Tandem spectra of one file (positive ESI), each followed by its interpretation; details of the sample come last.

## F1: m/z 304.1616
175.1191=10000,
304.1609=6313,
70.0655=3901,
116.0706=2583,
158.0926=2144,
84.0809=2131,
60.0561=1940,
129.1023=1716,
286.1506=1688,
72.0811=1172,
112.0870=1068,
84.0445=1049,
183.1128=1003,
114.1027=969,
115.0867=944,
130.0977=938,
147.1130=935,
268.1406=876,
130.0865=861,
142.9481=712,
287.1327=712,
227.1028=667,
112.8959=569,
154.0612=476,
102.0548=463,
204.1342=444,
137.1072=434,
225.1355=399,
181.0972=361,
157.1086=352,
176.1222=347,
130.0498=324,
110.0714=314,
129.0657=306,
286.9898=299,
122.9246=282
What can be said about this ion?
Likely formula C11H21N5O5 ([M+H]+, ion C11H22N5O5+). Confidence 0.97. RT 14 s.
Peaks: m/z 304.1609 precursor | m/z 286.1506 C11H20N5O4+ (H2O lost) | m/z 268.1406 C11H18N5O3+ (2 H2O lost) | m/z 227.1028 C10H15N2O4+ (CH7N3O lost) | m/z 204.1342 C8H18N3O3+ | m/z 183.1128 C9H15N2O2+ | m/z 175.1191 C6H15N4O2+ | m/z 158.0926 C6H12N3O2+ | m/z 154.0612 C6H8N3O2+ | m/z 147.1130 C6H15N2O2+ | m/z 137.1072 C8H13N2+ | m/z 130.0977 C5H12N3O+ | m/z 130.0865 C6H12NO2+ | m/z 129.1023 C6H13N2O+ | m/z 116.0706 C5H10NO2+ | m/z 115.0867 C5H11N2O+ | m/z 114.1027 C5H12N3+ | m/z 112.0870 C5H10N3+ | m/z 102.0548 C4H8NO2+ | m/z 84.0809 C5H10N+ | m/z 84.0445 C4H6NO+ | m/z 72.0811 C4H10N+ | m/z 70.0655 C4H8N+
Candidates for C11H21N5O5 [M+H]+, with the chance of each: gamma-Glutamylarginine, N=C(N)NCCCC(NC(=O)CCC(N)C(=O)O)C(=O)O (0.45) | other (0.55)

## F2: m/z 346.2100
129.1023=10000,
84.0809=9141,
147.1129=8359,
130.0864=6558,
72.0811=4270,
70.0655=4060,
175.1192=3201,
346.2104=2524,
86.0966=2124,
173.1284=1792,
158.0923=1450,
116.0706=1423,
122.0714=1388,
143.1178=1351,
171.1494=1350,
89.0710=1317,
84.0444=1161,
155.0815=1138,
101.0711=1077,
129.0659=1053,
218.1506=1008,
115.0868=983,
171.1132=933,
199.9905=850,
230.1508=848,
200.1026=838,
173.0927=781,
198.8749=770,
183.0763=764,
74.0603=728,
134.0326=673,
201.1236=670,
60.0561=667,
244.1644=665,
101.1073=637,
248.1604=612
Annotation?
Ion formula probably C14H28N5O5+. Confidence 0.70. RT 15 s.
Peaks: m/z 346.2104 precursor | m/z 248.1604 C10H22N3O4+ (C4H6N2O lost) | m/z 230.1508 C10H20N3O3+ | m/z 218.1506 C9H20N3O3+ | m/z 201.1236 C9H17N2O3+ | m/z 200.1026 C8H14N3O3+ | m/z 183.0763 C8H11N2O3+ | m/z 175.1192 C6H15N4O2+ | m/z 173.1284 C8H17N2O2+ | m/z 173.0927 C7H13N2O3+ | m/z 171.1494 C9H19N2O+ | m/z 171.1132 C8H15N2O2+ | m/z 158.0923 C6H12N3O2+ | m/z 155.0815 C7H11N2O2+ | m/z 147.1129 C6H15N2O2+ | m/z 143.1178 C7H15N2O+ | m/z 130.0864 C6H12NO2+ | m/z 129.1023 C6H13N2O+ | m/z 129.0659 C5H9N2O2+ | m/z 122.0714 C6H8N3+ | m/z 116.0706 C5H10NO2+ | m/z 115.0868 C5H11N2O+ | m/z 101.1073 C5H13N2+ | m/z 101.0711 C4H9N2O+ | m/z 89.0710 C3H9N2O+ | m/z 86.0966 C5H12N+ | m/z 84.0809 C5H10N+ | m/z 84.0444 C4H6NO+ | m/z 74.0603 C3H8NO+ | m/z 72.0811 C4H10N+ | m/z 70.0655 C4H8N+

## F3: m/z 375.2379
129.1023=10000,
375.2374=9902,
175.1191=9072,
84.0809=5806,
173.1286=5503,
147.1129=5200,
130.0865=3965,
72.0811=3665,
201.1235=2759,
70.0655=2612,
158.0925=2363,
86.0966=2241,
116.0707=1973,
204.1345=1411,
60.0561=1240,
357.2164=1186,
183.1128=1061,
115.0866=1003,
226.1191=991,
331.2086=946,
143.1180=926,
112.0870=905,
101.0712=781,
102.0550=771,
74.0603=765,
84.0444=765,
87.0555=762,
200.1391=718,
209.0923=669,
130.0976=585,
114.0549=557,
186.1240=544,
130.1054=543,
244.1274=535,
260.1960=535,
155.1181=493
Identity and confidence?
Formula C20H30N4O3 ([M+H]+), rings plus double bonds: 8. No structure assigned. RT 17 s.
Peaks: m/z 375.2374 precursor | m/z 226.1191 C10H16N3O3+ | m/z 209.0923 C10H13N2O3+ | m/z 204.1345 C8H18N3O3+ | m/z 201.1235 C9H17N2O3+ | m/z 200.1391 C9H18N3O2+ | m/z 186.1240 C8H16N3O2+ | m/z 183.1128 C9H15N2O2+ | m/z 175.1191 C6H15N4O2+ | m/z 173.1286 C8H17N2O2+ | m/z 158.0925 C6H12N3O2+ | m/z 155.1181 C8H15N2O+ | m/z 147.1129 C6H15N2O2+ | m/z 143.1180 C7H15N2O+ | m/z 130.0976 C5H12N3O+ | m/z 130.0865 C6H12NO2+ | m/z 129.1023 C6H13N2O+ | m/z 116.0707 C5H10NO2+ | m/z 115.0866 C5H11N2O+ | m/z 114.0549 C5H8NO2+ | m/z 112.0870 C5H10N3+ | m/z 102.0550 C4H8NO2+ | m/z 101.0712 C4H9N2O+ | m/z 87.0555 C3H7N2O+ | m/z 86.0966 C5H12N+ | m/z 84.0809 C5H10N+ | m/z 84.0444 C4H6NO+ | m/z 74.0603 C3H8NO+ | m/z 72.0811 C4H10N+ | m/z 70.0655 C4H8N+

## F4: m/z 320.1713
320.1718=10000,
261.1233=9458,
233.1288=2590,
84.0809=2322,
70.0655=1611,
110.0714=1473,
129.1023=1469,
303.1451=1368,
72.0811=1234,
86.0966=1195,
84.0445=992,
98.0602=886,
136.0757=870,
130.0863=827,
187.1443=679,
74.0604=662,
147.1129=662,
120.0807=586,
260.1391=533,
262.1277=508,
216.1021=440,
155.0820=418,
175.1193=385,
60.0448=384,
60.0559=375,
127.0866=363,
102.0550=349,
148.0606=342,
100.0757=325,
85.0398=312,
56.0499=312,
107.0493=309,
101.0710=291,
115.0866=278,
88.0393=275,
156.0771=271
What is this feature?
Ion formula C15H22N5O3+; adduct and structure open. This ion alone may not settle the call. Confidence 0.93. RT 23 s.
Peaks: m/z 320.1718 precursor | m/z 303.1451 C15H19N4O3+ (NH3 lost) | m/z 261.1233 C14H17N2O3+ (CH5N3 lost) | m/z 260.1391 C14H18N3O2+ (CH4N2O lost) | m/z 233.1288 C13H17N2O2+ (C2H5N3O lost) | m/z 216.1021 C13H14NO2+ | m/z 187.1443 C9H19N2O2+ | m/z 175.1193 C6H15N4O2+ | m/z 155.0820 C7H11N2O2+ | m/z 147.1129 C6H15N2O2+ | m/z 136.0757 C8H10NO+ | m/z 130.0863 C6H12NO2+ | m/z 129.1023 C6H13N2O+ | m/z 120.0807 C8H10N+ | m/z 110.0714 C5H8N3+ | m/z 98.0602 C5H8NO+ | m/z 86.0966 C5H12N+ | m/z 84.0809 C5H10N+ | m/z 84.0445 C4H6NO+ | m/z 74.0604 C3H8NO+ | m/z 72.0811 C4H10N+ | m/z 70.0655 C4H8N+ | m/z 60.0448 C2H6NO+

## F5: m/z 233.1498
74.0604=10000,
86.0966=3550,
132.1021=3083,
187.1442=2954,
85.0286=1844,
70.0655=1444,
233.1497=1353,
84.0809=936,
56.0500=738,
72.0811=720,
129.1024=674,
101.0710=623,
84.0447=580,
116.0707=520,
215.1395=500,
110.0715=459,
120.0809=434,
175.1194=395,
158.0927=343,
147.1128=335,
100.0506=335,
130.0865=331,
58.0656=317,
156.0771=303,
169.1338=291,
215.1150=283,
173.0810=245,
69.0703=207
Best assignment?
Tentative: Threonylleucine (C10H20N2O4, [M+H]+), O=C(NC(CC(C)C)C(=O)O)C(N)C(C)O, or a close isomer. Ambiguous: Thr-Ile (CCC(C)C(NC(=O)C(N)C(C)O)C(=O)O) fits too. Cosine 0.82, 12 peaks. RT 31 s.
Peaks: m/z 233.1497 precursor | m/z 215.1395 C10H19N2O3+ (H2O lost) | m/z 187.1442 C9H19N2O2+ (CH2O2 lost) | m/z 169.1338 C9H17N2O+ (CH2O2 + H2O lost) | m/z 132.1021 C6H14NO2+ | m/z 101.0710 C4H9N2O+ | m/z 86.0966 C5H12N+ | m/z 85.0286 C4H5O2+ | m/z 84.0809 C5H10N+ | m/z 84.0447 C4H6NO+ | m/z 74.0604 C3H8NO+ | m/z 72.0811 C4H10N+ | m/z 70.0655 C4H8N+ | m/z 58.0656 C3H8N+ | m/z 56.0500 C3H6N+

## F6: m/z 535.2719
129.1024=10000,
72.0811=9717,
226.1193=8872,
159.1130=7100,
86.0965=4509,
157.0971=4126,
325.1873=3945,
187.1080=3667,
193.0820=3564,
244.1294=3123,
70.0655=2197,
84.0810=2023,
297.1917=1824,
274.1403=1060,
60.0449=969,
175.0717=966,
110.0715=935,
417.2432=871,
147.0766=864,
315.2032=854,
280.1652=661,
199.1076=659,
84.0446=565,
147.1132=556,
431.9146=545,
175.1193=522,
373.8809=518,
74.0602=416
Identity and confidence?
Likely formula C21H38N6O10 ([M+H]+, ion C21H39N6O10+). Likely class: Polypeptides. Confidence 0.95. RT 36 s.
Peaks: m/z 315.2032 C14H27N4O4+ | m/z 280.1652 C14H22N3O3+ | m/z 274.1403 C11H20N3O5+ | m/z 244.1294 C10H18N3O4+ | m/z 226.1193 C10H16N3O3+ | m/z 199.1076 C9H15N2O3+ | m/z 193.0820 C6H13N2O5+ | m/z 187.1080 C8H15N2O3+ | m/z 175.1193 C6H15N4O2+ | m/z 175.0717 C6H11N2O4+ | m/z 159.1130 C7H15N2O2+ | m/z 157.0971 C7H13N2O2+ | m/z 147.1132 C6H15N2O2+ | m/z 147.0766 C5H11N2O3+ | m/z 129.1024 C6H13N2O+ | m/z 110.0715 C5H8N3+ | m/z 86.0965 C5H12N+ | m/z 84.0810 C5H10N+ | m/z 84.0446 C4H6NO+ | m/z 74.0602 C3H8NO+ | m/z 72.0811 C4H10N+ | m/z 70.0655 C4H8N+ | m/z 60.0449 C2H6NO+

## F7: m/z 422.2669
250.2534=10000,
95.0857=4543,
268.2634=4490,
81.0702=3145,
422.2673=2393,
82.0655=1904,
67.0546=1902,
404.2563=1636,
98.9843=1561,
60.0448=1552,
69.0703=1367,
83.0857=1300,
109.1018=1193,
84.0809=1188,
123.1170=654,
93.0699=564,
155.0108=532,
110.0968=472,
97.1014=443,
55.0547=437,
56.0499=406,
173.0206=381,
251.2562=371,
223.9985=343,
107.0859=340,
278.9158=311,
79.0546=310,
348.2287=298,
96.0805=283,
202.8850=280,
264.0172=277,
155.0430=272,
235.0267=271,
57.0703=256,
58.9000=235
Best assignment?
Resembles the [M+H]+ spectrum of LPE O-18:2 (m/z 464.3136); the precursor differs by -C3H6. So [M+H]+ of C20H40NO6P. Reads as C3H6 fewer (shorter chain). The link is tentative. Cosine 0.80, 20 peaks. RT 347 s.
Peaks: m/z 422.2673 precursor | m/z 404.2563 C20H39NO5P+ (H2O lost) | m/z 268.2634 C17H34NO+ | m/z 250.2534 C17H32N+ | m/z 173.0206 C3H10O6P+ | m/z 155.0108 C3H8O5P+ | m/z 123.1170 C9H15+ | m/z 110.0968 C7H12N+ | m/z 109.1018 C8H13+ | m/z 107.0859 C8H11+ | m/z 98.9843 H4O4P+ | m/z 97.1014 C7H13+ | m/z 96.0805 C6H10N+ | m/z 95.0857 C7H11+ | m/z 93.0699 C7H9+ | m/z 84.0809 C5H10N+ | m/z 83.0857 C6H11+ | m/z 82.0655 C5H8N+ | m/z 81.0702 C6H9+ | m/z 79.0546 C6H7+ | m/z 69.0703 C5H9+ | m/z 67.0546 C5H7+ | m/z 55.0547 C4H7+

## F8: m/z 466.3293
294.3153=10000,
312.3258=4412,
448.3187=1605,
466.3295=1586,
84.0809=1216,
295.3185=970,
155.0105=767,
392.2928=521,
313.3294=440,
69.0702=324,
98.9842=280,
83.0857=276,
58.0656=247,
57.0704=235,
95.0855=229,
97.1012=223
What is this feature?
Ion formula C23H49NO6P+; adduct and structure open. Confidence 1.00. RT 417 s.
Peaks: m/z 466.3295 precursor | m/z 448.3187 C23H47NO5P+ (H2O lost) | m/z 392.2928 C20H43NO4P+ (C3H6O2 lost) | m/z 312.3258 C20H42NO+ | m/z 294.3153 C20H40N+ | m/z 155.0105 C3H8O5P+ | m/z 84.0809 C5H10N+

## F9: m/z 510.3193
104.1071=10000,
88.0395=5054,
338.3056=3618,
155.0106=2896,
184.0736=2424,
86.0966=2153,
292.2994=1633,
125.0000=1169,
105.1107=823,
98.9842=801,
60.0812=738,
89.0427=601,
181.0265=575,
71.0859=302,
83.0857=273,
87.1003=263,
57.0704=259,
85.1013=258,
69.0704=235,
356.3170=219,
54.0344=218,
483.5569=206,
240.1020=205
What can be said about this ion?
Ion formula C24H49NO8P+; adduct and structure open. Confidence 1.00. RT 426 s.
Peaks: m/z 338.3056 C21H40NO2+ | m/z 292.2994 C20H38N+ | m/z 184.0736 C5H15NO4P+ | m/z 181.0265 C5H10O5P+ | m/z 155.0106 C3H8O5P+ | m/z 125.0000 C2H6O4P+ | m/z 104.1071 C5H14NO+ | m/z 98.9842 H4O4P+ | m/z 88.0395 C3H6NO2+ | m/z 86.0966 C5H12N+ | m/z 60.0812 C3H10N+

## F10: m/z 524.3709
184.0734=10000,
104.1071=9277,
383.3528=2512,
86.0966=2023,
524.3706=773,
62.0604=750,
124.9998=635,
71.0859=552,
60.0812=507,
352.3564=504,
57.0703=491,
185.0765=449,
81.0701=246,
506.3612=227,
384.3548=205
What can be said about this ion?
Ion formula C26H55NO7P+; adduct and structure open. Confidence 1.00. RT 468 s.
Peaks: m/z 524.3706 precursor | m/z 383.3528 C24H47O3+ | m/z 352.3564 C23H46NO+ | m/z 184.0734 C5H15NO4P+ | m/z 124.9998 C2H6O4P+ | m/z 104.1071 C5H14NO+ | m/z 86.0966 C5H12N+ | m/z 71.0859 C5H11+ | m/z 62.0604 C2H8NO+ | m/z 60.0812 C3H10N+ | m/z 57.0703 C4H9+

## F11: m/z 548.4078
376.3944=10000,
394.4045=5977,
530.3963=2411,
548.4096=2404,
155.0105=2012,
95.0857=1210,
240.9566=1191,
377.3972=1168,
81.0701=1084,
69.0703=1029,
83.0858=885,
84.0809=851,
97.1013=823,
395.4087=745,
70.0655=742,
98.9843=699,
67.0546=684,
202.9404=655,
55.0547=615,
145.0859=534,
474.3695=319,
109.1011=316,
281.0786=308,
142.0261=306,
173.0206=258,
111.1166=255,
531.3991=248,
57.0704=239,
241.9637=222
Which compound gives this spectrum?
[M+H]+ of LPE O-24:2, C29H58NO6P. Confidence 0.92. RT 505 s.
Peaks: m/z 548.4096 precursor | m/z 530.3963 C29H57NO5P+ (H2O lost) | m/z 394.4045 C26H52NO+ | m/z 376.3944 C26H50N+ | m/z 155.0105 C3H8O5P+ | m/z 145.0859 C7H13O3+ | m/z 98.9843 H4O4P+ | m/z 97.1013 C7H13+ | m/z 95.0857 C7H11+ | m/z 84.0809 C5H10N+ | m/z 83.0858 C6H11+ | m/z 81.0701 C6H9+ | m/z 70.0655 C4H8N+ | m/z 69.0703 C5H9+ | m/z 67.0546 C5H7+ | m/z 55.0547 C4H7+

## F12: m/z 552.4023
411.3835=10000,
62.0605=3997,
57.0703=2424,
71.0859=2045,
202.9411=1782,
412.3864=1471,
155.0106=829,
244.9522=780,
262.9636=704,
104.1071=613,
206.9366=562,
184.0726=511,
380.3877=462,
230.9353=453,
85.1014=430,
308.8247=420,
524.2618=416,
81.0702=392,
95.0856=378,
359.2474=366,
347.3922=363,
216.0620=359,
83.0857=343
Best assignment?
Ion formula C28H59NO7P+; adduct and structure open. Confidence 0.99. RT 508 s.
Peaks: m/z 411.3835 C26H51O3+ | m/z 380.3877 C25H50NO+ | m/z 184.0726 C5H15NO4P+ | m/z 155.0106 C3H8O5P+ | m/z 104.1071 C5H14NO+ | m/z 85.1014 C6H13+ | m/z 71.0859 C5H11+ | m/z 62.0605 C2H8NO+ | m/z 57.0703 C4H9+

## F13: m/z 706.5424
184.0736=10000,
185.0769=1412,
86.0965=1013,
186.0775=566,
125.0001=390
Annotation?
Likely formula C38H76NO8P ([M+H]+, ion C38H77NO8P+). Likely class: Glycerophospholipids. Confidence 0.97. RT 540 s.
Peaks: m/z 184.0736 C5H15NO4P+ | m/z 86.0965 C5H12N+

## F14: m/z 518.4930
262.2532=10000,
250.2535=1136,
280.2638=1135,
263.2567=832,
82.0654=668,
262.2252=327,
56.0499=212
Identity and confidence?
Ion formula C34H64NO2+; adduct and structure open. Confidence 1.00. RT 594 s.
Peaks: m/z 280.2638 C18H34NO+ | m/z 262.2532 C18H32N+ | m/z 250.2535 C17H32N+ | m/z 82.0654 C5H8N+

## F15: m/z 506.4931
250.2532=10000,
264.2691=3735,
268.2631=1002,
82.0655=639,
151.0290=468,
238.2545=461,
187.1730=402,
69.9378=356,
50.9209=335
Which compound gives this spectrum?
Level 3: Cer 33:1;O2 | C33H65NO3 | [M+H-H2O]+. Sum composition; the individual chains are not resolved. RT 608 s.
Peaks: m/z 268.2631 C17H34NO+ | m/z 264.2691 C18H34N+ | m/z 250.2532 C17H32N+ | m/z 82.0655 C5H8N+

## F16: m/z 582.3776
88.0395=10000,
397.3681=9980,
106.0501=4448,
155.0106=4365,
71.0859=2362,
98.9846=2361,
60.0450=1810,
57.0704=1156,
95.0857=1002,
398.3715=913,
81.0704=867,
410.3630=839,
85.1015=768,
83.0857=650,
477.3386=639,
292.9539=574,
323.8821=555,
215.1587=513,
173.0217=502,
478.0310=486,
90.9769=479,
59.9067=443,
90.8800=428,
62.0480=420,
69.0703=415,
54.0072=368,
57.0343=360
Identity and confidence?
[M+H]+ of LPS 22:0, C28H56NO9P. Confidence 0.93. RT 709 s.
Peaks: m/z 410.3630 C25H48NO3+ | m/z 397.3681 C25H49O3+ | m/z 173.0217 C3H10O6P+ | m/z 155.0106 C3H8O5P+ | m/z 106.0501 C3H8NO3+ | m/z 98.9846 H4O4P+ | m/z 95.0857 C7H11+ | m/z 88.0395 C3H6NO2+ | m/z 85.1015 C6H13+ | m/z 83.0857 C6H11+ | m/z 81.0704 C6H9+ | m/z 71.0859 C5H11+ | m/z 69.0703 C5H9+ | m/z 60.0450 C2H6NO+ | m/z 57.0704 C4H9+

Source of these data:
Organism or sample type: Mus musculus
Acquired on: Q Exactive
Study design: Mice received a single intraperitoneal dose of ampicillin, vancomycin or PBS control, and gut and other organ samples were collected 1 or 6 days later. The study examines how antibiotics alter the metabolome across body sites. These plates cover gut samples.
Material: caecum
Extract: methanol-water (1:1)
Method: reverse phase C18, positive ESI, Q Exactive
Dataset: ABX 3D Mouse Plates 1-16
